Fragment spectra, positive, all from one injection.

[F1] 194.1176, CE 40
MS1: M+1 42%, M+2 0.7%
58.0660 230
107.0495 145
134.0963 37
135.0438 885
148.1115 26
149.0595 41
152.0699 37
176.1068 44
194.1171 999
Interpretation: Unknown. Observed at 1.6 min.

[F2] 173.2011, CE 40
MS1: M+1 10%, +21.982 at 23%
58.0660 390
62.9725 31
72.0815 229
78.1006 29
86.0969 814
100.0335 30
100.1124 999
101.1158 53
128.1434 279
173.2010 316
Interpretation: Ion C10H25N2+, likely [M+H]+ of C10H24N2; structure open. Likely class: Organonitrogen compounds. (p = 0.98). Observed at 1.7 min.
Candidates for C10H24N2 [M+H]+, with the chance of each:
- 14% 1-N,1-N,3-N-triethylbutane-1,3-diamine, CCNC(C)CCN(CC)CC
- 86% not listed
Peaks:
- m/z 58.0660 C3H8N+
- m/z 72.0815 C4H10N+
- m/z 86.0969 C5H12N+ (C5H13N lost)
- m/z 100.1124 C6H14N+ (C4H11N lost)
- m/z 128.1434 C8H18N+ (C2H7N lost)
- m/z 173.2010 C10H25N2+ precursor

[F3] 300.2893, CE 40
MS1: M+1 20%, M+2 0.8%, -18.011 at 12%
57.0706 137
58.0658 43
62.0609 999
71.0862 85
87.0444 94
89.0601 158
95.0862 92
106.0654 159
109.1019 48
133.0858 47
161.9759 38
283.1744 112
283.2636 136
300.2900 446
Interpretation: Lipid: NAE 16:0 (C18H37NO2, [M+H]+). Observed at 1.7 min.
Peaks:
- m/z 57.0706 C4H9+
- m/z 58.0658 C3H8N+
- m/z 62.0609 C2H8NO+
- m/z 71.0862 C5H11+
- m/z 87.0444 C4H7O2+
- m/z 95.0862 C7H11+
- m/z 109.1019 C8H13+
- m/z 283.2636 C18H35O2+ (NH3 lost)
- m/z 300.2900 C18H38NO2+ precursor

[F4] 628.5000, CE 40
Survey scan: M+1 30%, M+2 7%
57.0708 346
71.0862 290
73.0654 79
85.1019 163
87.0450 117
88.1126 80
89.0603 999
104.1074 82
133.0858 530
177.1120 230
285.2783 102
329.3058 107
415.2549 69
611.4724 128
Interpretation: Composition C32H70NO10+; not identified further. Likely class: Organooxygen compounds. (p = 0.99). Observed at 1.7 min.
Peaks:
- m/z 57.0708 C4H9+
- m/z 71.0862 C5H11+
- m/z 73.0654 C4H9O+
- m/z 85.1019 C6H13+
- m/z 87.0450 C4H7O2+
- m/z 89.0603 C4H9O2+
- m/z 133.0858 C6H13O3+
- m/z 177.1120 C8H17O4+
- m/z 285.2783 C18H37O2+
- m/z 329.3058 C20H41O3+
- m/z 415.2549 C18H39O10+
- m/z 611.4724 C32H67O10+ (NH3 lost)

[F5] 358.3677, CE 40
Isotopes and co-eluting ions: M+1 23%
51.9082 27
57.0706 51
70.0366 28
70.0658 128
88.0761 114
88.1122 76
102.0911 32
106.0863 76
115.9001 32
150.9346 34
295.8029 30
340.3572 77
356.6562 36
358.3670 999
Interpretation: Composition C22H48NO2+; not identified further. (p = 1.00). Observed at 1.7 min.
Peaks:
- m/z 57.0706 C4H9+
- m/z 340.3572 C22H46NO+ (H2O lost)
- m/z 358.3670 C22H48NO2+ precursor

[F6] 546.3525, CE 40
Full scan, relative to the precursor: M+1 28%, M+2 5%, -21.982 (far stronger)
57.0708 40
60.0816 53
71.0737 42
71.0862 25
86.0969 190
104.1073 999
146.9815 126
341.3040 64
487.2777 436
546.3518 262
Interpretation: Composition C26H54NNaO7P+; not identified further. (p = 1.00). Observed at 1.8 min.
Peaks:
- m/z 60.0816 C3H10N+
- m/z 86.0969 C5H12N+
- m/z 104.1073 C5H14NO+
- m/z 146.9815 C2H5NaO4P+
- m/z 341.3040 C21H41O3+
- m/z 546.3518 C26H54NNaO7P+ precursor

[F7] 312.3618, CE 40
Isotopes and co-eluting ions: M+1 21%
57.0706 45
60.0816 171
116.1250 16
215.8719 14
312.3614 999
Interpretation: Composition C21H46N+; not identified further. (p = 0.96). Observed at 1.8 min.
Candidates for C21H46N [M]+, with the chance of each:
- 30% trimethyl(octadecyl)azanium, CCCCCCCCCCCCCCCCCC[N+](C)(C)C
- 70% not listed
Peaks:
- m/z 57.0706 C4H9+
- m/z 60.0816 C3H10N+
- m/z 312.3614 C21H46N+ precursor

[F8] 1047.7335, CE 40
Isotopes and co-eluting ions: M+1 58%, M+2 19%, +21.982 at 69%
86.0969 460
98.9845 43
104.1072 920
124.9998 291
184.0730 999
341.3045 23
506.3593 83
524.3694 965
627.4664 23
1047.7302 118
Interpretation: Composition C52H109N2O14P2+; not identified further. Likely class: Glycerophospholipids. (p = 0.99). Observed at 1.8 min.
Peaks:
- m/z 86.0969 C5H12N+
- m/z 98.9845 H4O4P+
- m/z 104.1072 C5H14NO+
- m/z 124.9998 C2H6O4P+
- m/z 184.0730 C5H15NO4P+
- m/z 1047.7302 C52H109N2O14P2+ precursor

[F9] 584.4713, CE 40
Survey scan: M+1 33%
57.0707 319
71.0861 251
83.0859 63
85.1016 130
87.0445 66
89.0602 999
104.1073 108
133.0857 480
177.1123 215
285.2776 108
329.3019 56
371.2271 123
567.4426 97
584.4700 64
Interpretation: Composition C30H66NO9+; not identified further. (p = 0.98). Observed at 1.8 min.
Peaks:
- m/z 57.0707 C4H9+
- m/z 71.0861 C5H11+
- m/z 83.0859 C6H11+
- m/z 85.1016 C6H13+
- m/z 87.0445 C4H7O2+
- m/z 89.0602 C4H9O2+
- m/z 133.0857 C6H13O3+
- m/z 177.1123 C8H17O4+
- m/z 371.2271 C16H35O9+
- m/z 584.4700 C30H66NO9+ precursor

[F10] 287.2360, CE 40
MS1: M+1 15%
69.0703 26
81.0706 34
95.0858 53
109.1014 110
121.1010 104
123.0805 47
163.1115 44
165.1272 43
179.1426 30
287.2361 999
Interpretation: Tentative composition C20H31O+. (p = 0.62). Observed at 1.8 min.
Peaks:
- m/z 69.0703 C5H9+
- m/z 81.0706 C6H9+
- m/z 95.0858 C7H11+
- m/z 109.1014 C8H13+
- m/z 121.1010 C9H13+
- m/z 123.0805 C8H11O+
- m/z 163.1115 C11H15O+
- m/z 165.1272 C11H17O+
- m/z 179.1426 C12H19O+
- m/z 287.2361 C20H31O+ precursor

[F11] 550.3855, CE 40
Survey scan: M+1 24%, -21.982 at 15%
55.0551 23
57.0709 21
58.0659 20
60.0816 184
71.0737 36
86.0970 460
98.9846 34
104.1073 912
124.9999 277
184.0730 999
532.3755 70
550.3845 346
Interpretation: lysophosphatidylcholine; LPC 20:1; C28H56NO7P; [M+H]+. Double-bond position and branching are not determined. Observed at 1.8 min.
Peaks:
- m/z 60.0816 C3H10N+
- m/z 86.0970 C5H12N+
- m/z 104.1073 C5H14NO+
- m/z 124.9999 C2H6O4P+
- m/z 184.0730 C5H15NO4P+
- m/z 532.3755 C28H55NO6P+ (H2O lost)
- m/z 550.3845 C28H57NO7P+ precursor

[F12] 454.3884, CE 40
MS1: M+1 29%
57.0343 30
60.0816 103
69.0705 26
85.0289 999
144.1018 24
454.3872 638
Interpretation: CAR 20:1, C27H51NO4, [M+H]+; acylcarnitine by its class-specific fragments. Observed at 1.9 min.
Peaks:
- m/z 60.0816 C3H10N+
- m/z 85.0289 C4H5O2+
- m/z 454.3872 C27H52NO4+ precursor

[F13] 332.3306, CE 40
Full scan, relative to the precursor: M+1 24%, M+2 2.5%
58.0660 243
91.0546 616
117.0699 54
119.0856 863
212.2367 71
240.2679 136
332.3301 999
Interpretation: Tentative composition C23H42N+. (p = 0.79). Observed at 1.9 min.
Candidates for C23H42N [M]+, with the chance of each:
- 27% dodecyl-[(4-ethylphenyl)methyl]-dimethylazanium, CCCCCCCCCCCC[N+](C)(C)Cc1ccc(CC)cc1
- 8% Benzyl-dimethyl-tetradecylammonium, CCCCCCCCCCCCCC[N+](C)(C)Cc1ccccc1
- 6% dodecyl-dimethyl-(1-phenylpropan-2-yl)azanium, CCCCCCCCCCCC[N+](C)(C)C(C)Cc1ccccc1
- 59% not listed
Peaks:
- m/z 58.0660 C3H8N+
- m/z 91.0546 C7H7+
- m/z 117.0699 C9H9+
- m/z 119.0856 C9H11+
- m/z 212.2367 C14H30N+
- m/z 332.3301 C23H42N+ precursor

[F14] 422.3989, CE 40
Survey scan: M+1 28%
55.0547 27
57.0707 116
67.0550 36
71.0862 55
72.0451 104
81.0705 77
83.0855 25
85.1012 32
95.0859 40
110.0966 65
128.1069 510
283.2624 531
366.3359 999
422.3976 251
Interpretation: Tentative composition C27H52NO2+. (p = 0.51). Observed at 2.0 min.
Peaks:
- m/z 57.0707 C4H9+
- m/z 71.0862 C5H11+
- m/z 72.0451 C3H6NO+
- m/z 81.0705 C6H9+
- m/z 110.0966 C7H12N+
- m/z 128.1069 C7H14NO+
- m/z 283.2624 C18H35O2+
- m/z 366.3359 C23H44NO2+ (C4H8 lost)
- m/z 422.3976 C27H52NO2+ precursor

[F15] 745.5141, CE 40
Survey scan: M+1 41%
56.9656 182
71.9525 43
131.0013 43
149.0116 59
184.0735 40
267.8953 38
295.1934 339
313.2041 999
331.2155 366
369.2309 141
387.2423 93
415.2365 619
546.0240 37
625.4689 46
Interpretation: Unassigned. Observed at 2.0 min.

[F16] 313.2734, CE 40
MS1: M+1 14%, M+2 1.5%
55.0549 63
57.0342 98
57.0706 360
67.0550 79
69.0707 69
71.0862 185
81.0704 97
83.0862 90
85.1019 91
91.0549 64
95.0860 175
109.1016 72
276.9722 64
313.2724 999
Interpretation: Not annotated. Observed at 2.0 min.

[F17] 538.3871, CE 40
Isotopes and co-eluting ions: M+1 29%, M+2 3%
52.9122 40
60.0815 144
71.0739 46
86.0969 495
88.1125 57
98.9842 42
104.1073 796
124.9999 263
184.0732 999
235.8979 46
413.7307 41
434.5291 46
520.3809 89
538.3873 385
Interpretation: Fragments are those of a lysophosphatidylcholine. Mass fits LPC 19:0, C27H56NO7P, as [M+H]+. Observed at 2.0 min.
Peaks:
- m/z 60.0815 C3H10N+
- m/z 86.0969 C5H12N+
- m/z 88.1125 C5H14N+
- m/z 98.9842 H4O4P+
- m/z 104.1073 C5H14NO+
- m/z 124.9999 C2H6O4P+
- m/z 184.0732 C5H15NO4P+
- m/z 520.3809 C27H55NO6P+ (H2O lost)
- m/z 538.3873 C27H57NO7P+ precursor

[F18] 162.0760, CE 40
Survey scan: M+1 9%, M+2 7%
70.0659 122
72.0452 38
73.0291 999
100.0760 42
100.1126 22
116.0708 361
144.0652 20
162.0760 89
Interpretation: Composition C6H12NO4+; not identified further. (p = 0.99). Observed at 2.1 min.
Peaks:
- m/z 70.0659 C4H8N+ (C2H4O4 lost)
- m/z 73.0291 C3H5O2+ (C3H7NO2 lost)
- m/z 100.0760 C5H10NO+ (CH2O3 lost)
- m/z 116.0708 C5H10NO2+ (CH2O2 lost)
- m/z 162.0760 C6H12NO4+ precursor

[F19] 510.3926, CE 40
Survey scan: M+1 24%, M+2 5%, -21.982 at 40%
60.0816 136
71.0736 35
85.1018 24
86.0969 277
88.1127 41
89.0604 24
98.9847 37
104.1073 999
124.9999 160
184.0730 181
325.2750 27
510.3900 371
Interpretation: C26H56NO6P, seen as [M+H]+: LPC O-18:0. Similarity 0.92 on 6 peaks. Observed at 2.1 min.
Peaks:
- m/z 60.0816 C3H10N+
- m/z 85.1018 C6H13+
- m/z 86.0969 C5H12N+
- m/z 104.1073 C5H14NO+
- m/z 124.9999 C2H6O4P+
- m/z 184.0730 C5H15NO4P+
- m/z 510.3900 C26H57NO6P+ precursor

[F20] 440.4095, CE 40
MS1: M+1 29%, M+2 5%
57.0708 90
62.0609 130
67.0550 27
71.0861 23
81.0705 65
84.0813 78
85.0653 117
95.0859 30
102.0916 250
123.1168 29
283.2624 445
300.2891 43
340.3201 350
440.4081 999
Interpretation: Ion C27H54NO3+, likely [M+H]+ of C27H53NO3; structure open. Likely class: Fatty Acyls. (p = 0.98). Observed at 2.2 min.
Candidates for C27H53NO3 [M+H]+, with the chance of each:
- 20% CCCCCCCCCCCCCCCC(=O)OCCN1C(C)(C)CC(O)CC1(C)C (in silico)
- 80% not listed
Peaks:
- m/z 57.0708 C4H9+
- m/z 62.0609 C2H8NO+
- m/z 67.0550 C5H7+
- m/z 71.0861 C5H11+
- m/z 81.0705 C6H9+
- m/z 84.0813 C5H10N+
- m/z 85.0653 C5H9O+
- m/z 95.0859 C7H11+
- m/z 102.0916 C5H12NO+
- m/z 123.1168 C9H15+
- m/z 283.2624 C18H35O2+
- m/z 300.2891 C18H38NO2+
- m/z 340.3201 C21H42NO2+
- m/z 440.4081 C27H54NO3+ precursor

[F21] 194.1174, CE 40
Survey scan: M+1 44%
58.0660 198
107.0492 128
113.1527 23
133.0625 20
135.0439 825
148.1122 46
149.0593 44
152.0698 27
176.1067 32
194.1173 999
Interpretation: No annotation. Observed at 2.2 min.

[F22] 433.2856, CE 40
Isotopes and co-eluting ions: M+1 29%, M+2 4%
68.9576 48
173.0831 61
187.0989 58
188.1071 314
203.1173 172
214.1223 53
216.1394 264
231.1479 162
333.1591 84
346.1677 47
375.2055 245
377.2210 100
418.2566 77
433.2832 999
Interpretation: Unknown. Observed at 2.2 min.

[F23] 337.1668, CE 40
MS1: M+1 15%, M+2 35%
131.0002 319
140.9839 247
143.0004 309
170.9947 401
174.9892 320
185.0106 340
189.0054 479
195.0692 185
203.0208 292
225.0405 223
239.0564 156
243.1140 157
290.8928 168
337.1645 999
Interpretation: Not annotated. Observed at 2.2 min.

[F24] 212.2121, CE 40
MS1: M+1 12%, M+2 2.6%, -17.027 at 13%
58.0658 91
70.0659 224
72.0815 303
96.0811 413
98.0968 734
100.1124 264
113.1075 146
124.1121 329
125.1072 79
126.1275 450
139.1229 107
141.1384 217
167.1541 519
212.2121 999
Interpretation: Composition C12H26N3+; not identified further. This ion alone may not settle the call. (p = 0.98). Observed at 2.2 min.
Peaks:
- m/z 58.0658 C3H8N+
- m/z 70.0659 C4H8N+
- m/z 72.0815 C4H10N+
- m/z 96.0811 C6H10N+
- m/z 98.0968 C6H12N+
- m/z 100.1124 C6H14N+
- m/z 113.1075 C6H13N2+ (C6H13N lost)
- m/z 124.1121 C8H14N+ (C4H12N2 lost)
- m/z 125.1072 C7H13N2+ (C5H13N lost)
- m/z 126.1275 C8H16N+ (C4H10N2 lost)
- m/z 139.1229 C8H15N2+ (C4H11N lost)
- m/z 141.1384 C8H17N2+ (C4H9N lost)
- m/z 167.1541 C10H19N2+ (C2H7N lost)
- m/z 212.2121 C12H26N3+ precursor

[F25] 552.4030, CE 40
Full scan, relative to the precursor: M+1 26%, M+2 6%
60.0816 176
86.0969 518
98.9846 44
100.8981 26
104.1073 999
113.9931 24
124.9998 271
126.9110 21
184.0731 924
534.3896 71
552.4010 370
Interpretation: LPC 20:0, C28H58NO7P, [M+H]+; lysophosphatidylcholine by its class-specific fragments. Branching and the place of the chain on the backbone are not determined. Observed at 2.6 min.
Peaks:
- m/z 60.0816 C3H10N+
- m/z 86.0969 C5H12N+
- m/z 98.9846 H4O4P+
- m/z 104.1073 C5H14NO+
- m/z 124.9998 C2H6O4P+
- m/z 184.0731 C5H15NO4P+
- m/z 552.4010 C28H59NO7P+ precursor

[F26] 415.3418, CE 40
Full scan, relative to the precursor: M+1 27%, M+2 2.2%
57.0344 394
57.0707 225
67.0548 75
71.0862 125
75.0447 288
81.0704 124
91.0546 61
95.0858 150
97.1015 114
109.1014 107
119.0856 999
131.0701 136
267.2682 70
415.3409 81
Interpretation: Composition C24H47O5+; not identified further. (p = 0.99). Observed at 2.6 min.
Peaks:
- m/z 57.0344 C3H5O+
- m/z 57.0707 C4H9+
- m/z 67.0548 C5H7+
- m/z 71.0862 C5H11+
- m/z 75.0447 C3H7O2+
- m/z 81.0704 C6H9+
- m/z 91.0546 C7H7+
- m/z 95.0858 C7H11+
- m/z 97.1015 C7H13+
- m/z 109.1014 C8H13+
- m/z 119.0856 C9H11+
- m/z 131.0701 C6H11O3+
- m/z 267.2682 C18H35O+
- m/z 415.3409 C24H47O5+ precursor

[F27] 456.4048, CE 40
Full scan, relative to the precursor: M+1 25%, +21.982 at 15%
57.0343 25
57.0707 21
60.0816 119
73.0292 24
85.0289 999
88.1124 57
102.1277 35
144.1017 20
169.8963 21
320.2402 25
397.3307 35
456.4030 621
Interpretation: Fragments are those of a acylcarnitine. Mass fits CAR 20:0, C27H53NO4, as [M+H]+. Observed at 2.6 min.
Peaks:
- m/z 60.0816 C3H10N+
- m/z 85.0289 C4H5O2+
- m/z 88.1124 C5H14N+
- m/z 456.4030 C27H54NO4+ precursor

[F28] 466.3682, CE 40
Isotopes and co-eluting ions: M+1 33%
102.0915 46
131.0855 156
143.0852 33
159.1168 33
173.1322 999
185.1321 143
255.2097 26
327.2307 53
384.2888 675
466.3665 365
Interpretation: Formula only (level 4): ion C31H48NO2+; adduct uncertain. Observed at 2.6 min.
Peaks:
- m/z 102.0915 C5H12NO+
- m/z 131.0855 C10H11+
- m/z 173.1322 C13H17+
- m/z 185.1321 C14H17+
- m/z 384.2888 C25H38NO2+ (C6H10 lost)
- m/z 466.3665 C31H48NO2+ precursor

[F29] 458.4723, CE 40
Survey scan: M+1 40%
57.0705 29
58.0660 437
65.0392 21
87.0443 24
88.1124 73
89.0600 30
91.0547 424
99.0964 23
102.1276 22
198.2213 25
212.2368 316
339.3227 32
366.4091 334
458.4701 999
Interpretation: Not annotated. Observed at 2.7 min.

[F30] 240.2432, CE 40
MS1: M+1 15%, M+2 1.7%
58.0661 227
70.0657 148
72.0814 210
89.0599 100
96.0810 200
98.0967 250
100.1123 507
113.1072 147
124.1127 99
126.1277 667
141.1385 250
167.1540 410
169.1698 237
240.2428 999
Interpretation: Composition C14H30N3+; not identified further. (p = 0.93). Observed at 2.8 min.
Peaks:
- m/z 58.0661 C3H8N+
- m/z 70.0657 C4H8N+
- m/z 72.0814 C4H10N+
- m/z 96.0810 C6H10N+
- m/z 98.0967 C6H12N+
- m/z 100.1123 C6H14N+
- m/z 113.1072 C6H13N2+
- m/z 124.1127 C8H14N+
- m/z 126.1277 C8H16N+
- m/z 141.1385 C8H17N2+ (C6H13N lost)
- m/z 167.1540 C10H19N2+ (C4H11N lost)
- m/z 169.1698 C10H21N2+ (C4H9N lost)
- m/z 240.2428 C14H30N3+ precursor

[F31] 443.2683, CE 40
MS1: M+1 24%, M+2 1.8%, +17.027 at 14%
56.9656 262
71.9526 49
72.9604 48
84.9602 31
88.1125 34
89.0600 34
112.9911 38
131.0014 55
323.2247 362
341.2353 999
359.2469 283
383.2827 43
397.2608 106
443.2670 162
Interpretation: No confident match or formula. Observed at 2.9 min.

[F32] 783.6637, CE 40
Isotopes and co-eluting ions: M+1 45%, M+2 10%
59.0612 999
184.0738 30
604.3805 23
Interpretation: No confident match or formula. Observed at 2.9 min.

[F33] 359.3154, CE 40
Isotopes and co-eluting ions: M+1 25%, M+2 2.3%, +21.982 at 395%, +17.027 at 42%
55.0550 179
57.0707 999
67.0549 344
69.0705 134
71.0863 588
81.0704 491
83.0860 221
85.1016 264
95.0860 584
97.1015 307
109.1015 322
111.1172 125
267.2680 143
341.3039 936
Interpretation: Lipid MG 18:0 (C21H42O4, [M+H]+), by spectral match. Branching and the place of the chain on the backbone are not determined. Observed at 3.0 min.
Peaks:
- m/z 55.0550 C4H7+
- m/z 57.0707 C4H9+
- m/z 67.0549 C5H7+
- m/z 69.0705 C5H9+
- m/z 71.0863 C5H11+
- m/z 81.0704 C6H9+
- m/z 83.0860 C6H11+
- m/z 85.1016 C6H13+
- m/z 95.0860 C7H11+
- m/z 97.1015 C7H13+
- m/z 109.1015 C8H13+
- m/z 111.1172 C8H15+
- m/z 267.2680 C18H35O+ (C3H8O3 lost)

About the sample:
Organism or sample type: Mus musculus
MS platform: Thermo Q Exactive Plus Orbitrap
Study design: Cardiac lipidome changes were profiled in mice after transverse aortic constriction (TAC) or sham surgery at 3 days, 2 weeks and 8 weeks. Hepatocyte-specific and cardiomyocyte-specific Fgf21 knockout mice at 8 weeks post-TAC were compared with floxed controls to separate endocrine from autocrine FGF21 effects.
Run details: treatment: sham surgery (control); material: heart; method: positive ion mode, reversed phase C18; genotype: Fgf21 floxed control (wild type); time: 2 weeks post-surgery
Study: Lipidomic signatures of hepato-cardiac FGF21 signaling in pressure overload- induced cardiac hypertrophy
